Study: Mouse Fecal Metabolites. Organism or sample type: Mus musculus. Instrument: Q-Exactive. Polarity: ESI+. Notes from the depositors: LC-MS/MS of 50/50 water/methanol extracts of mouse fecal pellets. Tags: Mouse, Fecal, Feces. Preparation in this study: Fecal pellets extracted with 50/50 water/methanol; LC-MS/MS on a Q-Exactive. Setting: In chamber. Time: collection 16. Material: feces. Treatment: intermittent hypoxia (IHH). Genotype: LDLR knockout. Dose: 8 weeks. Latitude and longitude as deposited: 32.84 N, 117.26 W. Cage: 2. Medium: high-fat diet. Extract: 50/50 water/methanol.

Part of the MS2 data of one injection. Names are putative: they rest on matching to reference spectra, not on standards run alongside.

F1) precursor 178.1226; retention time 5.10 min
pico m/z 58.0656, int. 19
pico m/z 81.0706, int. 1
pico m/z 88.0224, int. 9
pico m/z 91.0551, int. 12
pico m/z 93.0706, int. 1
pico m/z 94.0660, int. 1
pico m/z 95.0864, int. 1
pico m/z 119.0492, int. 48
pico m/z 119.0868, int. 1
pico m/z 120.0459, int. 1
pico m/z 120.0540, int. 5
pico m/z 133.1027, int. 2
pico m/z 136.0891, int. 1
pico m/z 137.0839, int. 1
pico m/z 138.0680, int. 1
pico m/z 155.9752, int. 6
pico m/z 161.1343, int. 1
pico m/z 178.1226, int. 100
The ion is C11H16NO+.
Peaks: m/z 58.0656 C3H8N+; m/z 91.0551 C7H7+; m/z 119.0492 C8H7O+; m/z 178.1226 precursor
Chance of each structure for C11H16NO [M]+: (3-formylphenyl)methyl-trimethylazanium, C[N+](C)(C)Cc1cccc(C=O)c1 (0.28); (2-formylphenyl)methyl-trimethylazanium, C[N+](C)(C)Cc1ccccc1C=O (0.27); trimethyl(phenacyl)azanium, C[N+](C)(C)CC(=O)c1ccccc1 (0.16); (4-formylphenyl)methyl-trimethylazanium, C[N+](C)(C)Cc1ccc(C=O)cc1 (0.04); other (0.25)

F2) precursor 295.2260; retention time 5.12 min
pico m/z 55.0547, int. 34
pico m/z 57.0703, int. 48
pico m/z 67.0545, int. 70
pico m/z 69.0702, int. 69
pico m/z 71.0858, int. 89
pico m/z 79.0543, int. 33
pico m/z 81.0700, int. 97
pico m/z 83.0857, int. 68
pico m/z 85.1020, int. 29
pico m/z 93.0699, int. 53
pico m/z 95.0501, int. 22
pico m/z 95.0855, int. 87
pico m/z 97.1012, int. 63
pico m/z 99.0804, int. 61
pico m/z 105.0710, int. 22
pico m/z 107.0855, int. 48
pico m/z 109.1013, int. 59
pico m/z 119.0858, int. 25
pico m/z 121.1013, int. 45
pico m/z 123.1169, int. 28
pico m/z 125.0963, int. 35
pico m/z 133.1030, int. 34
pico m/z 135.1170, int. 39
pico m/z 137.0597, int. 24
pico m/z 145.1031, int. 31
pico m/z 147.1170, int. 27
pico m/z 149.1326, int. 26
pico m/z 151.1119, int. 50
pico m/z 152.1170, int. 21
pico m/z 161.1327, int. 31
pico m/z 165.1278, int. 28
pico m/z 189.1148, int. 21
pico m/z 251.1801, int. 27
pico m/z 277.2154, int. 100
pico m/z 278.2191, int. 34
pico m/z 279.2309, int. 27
The ion is C18H31O3+.
Peaks: m/z 55.0547 C4H7+; m/z 57.0703 C4H9+; m/z 67.0545 C5H7+; m/z 69.0702 C5H9+; m/z 71.0858 C5H11+; m/z 79.0543 C6H7+; m/z 81.0700 C6H9+; m/z 83.0857 C6H11+; m/z 85.1020 C6H13+; m/z 93.0699 C7H9+; m/z 95.0501 C6H7O+; m/z 95.0855 C7H11+; m/z 97.1012 C7H13+; m/z 99.0804 C6H11O+; m/z 107.0855 C8H11+; m/z 109.1013 C8H13+; m/z 119.0858 C9H11+; m/z 121.1013 C9H13+; m/z 123.1169 C9H15+; m/z 125.0963 C8H13O+; m/z 135.1170 C10H15+; m/z 137.0597 C8H9O2+; m/z 147.1170 C11H15+; m/z 149.1326 C11H17+; m/z 151.1119 C10H15O+; m/z 161.1327 C12H17+; m/z 165.1278 C11H17O+; m/z 277.2154 C18H29O2+

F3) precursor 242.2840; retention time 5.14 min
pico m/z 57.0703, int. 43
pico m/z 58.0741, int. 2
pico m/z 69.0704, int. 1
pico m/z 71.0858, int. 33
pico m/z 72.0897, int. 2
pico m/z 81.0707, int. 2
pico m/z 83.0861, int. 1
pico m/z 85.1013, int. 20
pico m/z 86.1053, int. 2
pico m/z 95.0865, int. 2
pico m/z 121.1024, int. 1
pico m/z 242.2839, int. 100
The ion is C16H36N+. Likely class: Organonitrogen compounds.
Peaks: m/z 57.0703 C4H9+; m/z 71.0858 C5H11+; m/z 85.1013 C6H13+; m/z 242.2839 precursor

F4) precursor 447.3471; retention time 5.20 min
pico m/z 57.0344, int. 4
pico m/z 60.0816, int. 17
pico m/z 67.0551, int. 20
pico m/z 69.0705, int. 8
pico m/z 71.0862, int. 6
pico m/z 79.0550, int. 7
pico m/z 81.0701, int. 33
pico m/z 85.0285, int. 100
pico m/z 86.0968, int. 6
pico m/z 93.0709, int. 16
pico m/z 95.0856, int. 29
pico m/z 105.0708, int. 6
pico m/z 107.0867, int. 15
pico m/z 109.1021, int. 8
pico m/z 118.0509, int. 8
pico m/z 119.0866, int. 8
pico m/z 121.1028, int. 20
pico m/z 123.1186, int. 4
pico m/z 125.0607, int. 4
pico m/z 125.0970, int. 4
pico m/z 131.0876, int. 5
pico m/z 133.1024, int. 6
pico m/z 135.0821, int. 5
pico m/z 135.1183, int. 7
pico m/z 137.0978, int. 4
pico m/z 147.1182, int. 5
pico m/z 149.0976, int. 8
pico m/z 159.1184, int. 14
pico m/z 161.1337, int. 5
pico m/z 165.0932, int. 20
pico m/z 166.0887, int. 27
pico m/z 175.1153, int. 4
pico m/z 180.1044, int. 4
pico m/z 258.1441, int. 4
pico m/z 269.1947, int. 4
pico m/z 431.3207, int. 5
The ion is C28H47O4+.
Peaks: m/z 67.0551 C5H7+; m/z 69.0705 C5H9+; m/z 71.0862 C5H11+; m/z 79.0550 C6H7+; m/z 81.0701 C6H9+; m/z 85.0285 C4H5O2+; m/z 93.0709 C7H9+; m/z 95.0856 C7H11+; m/z 105.0708 C8H9+; m/z 109.1021 C8H13+; m/z 119.0866 C9H11+; m/z 125.0607 C7H9O2+; m/z 125.0970 C8H13O+

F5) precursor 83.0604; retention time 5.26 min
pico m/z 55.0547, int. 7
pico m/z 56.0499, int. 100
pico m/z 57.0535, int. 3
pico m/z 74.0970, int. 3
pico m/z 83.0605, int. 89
The ion is C4H7N2+. Possibly formed in the source.
Peaks: m/z 56.0499 C3H6N+; m/z 83.0605 precursor

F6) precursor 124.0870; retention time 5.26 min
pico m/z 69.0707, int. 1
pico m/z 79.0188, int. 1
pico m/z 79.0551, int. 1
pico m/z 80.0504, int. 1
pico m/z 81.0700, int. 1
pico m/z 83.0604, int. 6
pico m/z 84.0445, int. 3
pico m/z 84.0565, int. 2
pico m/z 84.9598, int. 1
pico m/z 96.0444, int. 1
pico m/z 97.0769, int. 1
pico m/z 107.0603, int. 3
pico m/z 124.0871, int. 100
The ion is C6H10N3+. Likely class: Diazines.
Peaks: m/z 69.0707 C5H9+; m/z 80.0504 C5H6N+; m/z 83.0604 C4H7N2+; m/z 84.0565 C3H6N3+; m/z 97.0769 C5H9N2+; m/z 107.0603 C6H7N2+; m/z 124.0871 precursor

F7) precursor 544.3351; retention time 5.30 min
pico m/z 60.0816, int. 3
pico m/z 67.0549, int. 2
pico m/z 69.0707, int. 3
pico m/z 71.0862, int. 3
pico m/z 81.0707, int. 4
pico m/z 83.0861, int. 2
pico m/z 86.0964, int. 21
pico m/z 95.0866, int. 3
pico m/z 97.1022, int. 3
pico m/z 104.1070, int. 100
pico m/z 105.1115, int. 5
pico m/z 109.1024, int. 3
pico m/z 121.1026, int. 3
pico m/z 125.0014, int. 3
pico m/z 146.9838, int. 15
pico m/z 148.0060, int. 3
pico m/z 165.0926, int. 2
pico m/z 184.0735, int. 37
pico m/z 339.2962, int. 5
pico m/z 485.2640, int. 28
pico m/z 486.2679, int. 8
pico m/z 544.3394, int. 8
Tentative: LPC 18:1 (C26H52NO7P, [M+Na]+).
Peaks: m/z 81.0707 C6H9+; m/z 83.0861 C6H11+; m/z 86.0964 C5H12N+; m/z 95.0866 C7H11+; m/z 97.1022 C7H13+; m/z 104.1070 C5H14NO+; m/z 146.9838 C4H4O4P+; m/z 485.2640 C23H43NaO7P+; m/z 544.3394 precursor

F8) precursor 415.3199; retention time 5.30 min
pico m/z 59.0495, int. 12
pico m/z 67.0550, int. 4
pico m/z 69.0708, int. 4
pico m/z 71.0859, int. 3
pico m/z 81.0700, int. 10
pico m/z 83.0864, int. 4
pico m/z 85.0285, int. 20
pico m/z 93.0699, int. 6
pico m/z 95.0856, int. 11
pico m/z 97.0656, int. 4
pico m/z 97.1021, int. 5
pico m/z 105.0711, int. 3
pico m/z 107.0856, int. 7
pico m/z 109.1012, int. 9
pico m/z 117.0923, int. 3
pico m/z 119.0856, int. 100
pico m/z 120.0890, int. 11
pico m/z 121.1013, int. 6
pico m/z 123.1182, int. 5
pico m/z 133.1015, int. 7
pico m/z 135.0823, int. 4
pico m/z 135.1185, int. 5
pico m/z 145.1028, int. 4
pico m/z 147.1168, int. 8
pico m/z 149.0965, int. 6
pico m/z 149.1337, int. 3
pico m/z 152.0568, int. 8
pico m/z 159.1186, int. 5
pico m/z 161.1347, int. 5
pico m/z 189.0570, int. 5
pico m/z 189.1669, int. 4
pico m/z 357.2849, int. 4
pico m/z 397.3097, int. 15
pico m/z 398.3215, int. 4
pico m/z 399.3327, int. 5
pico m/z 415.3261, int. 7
The ion is C27H43O3+.
Peaks: m/z 59.0495 C3H7O+; m/z 67.0550 C5H7+; m/z 81.0700 C6H9+; m/z 85.0285 C4H5O2+; m/z 93.0699 C7H9+; m/z 95.0856 C7H11+; m/z 97.1021 C7H13+; m/z 107.0856 C8H11+; m/z 109.1012 C8H13+; m/z 119.0856 C9H11+; m/z 121.1013 C9H13+; m/z 133.1015 C10H13+; m/z 147.1168 C11H15+; m/z 149.0965 C10H13O+; m/z 397.3097 C27H41O2+
